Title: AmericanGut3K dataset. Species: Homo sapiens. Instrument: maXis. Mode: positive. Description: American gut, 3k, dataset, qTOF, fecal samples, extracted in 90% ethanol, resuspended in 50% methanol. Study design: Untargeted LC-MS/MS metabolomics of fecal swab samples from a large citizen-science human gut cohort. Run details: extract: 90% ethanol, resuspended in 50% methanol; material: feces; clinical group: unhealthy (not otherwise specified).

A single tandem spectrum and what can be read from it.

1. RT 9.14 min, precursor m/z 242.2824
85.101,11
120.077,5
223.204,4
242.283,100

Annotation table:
1 (242.2824): Composition C16H36N+; not identified further. Class: Organonitrogen compounds.
Fragment ions: 85.101 C6H13+ loss of C10H23N; 242.283 C16H36N+ (precursor)
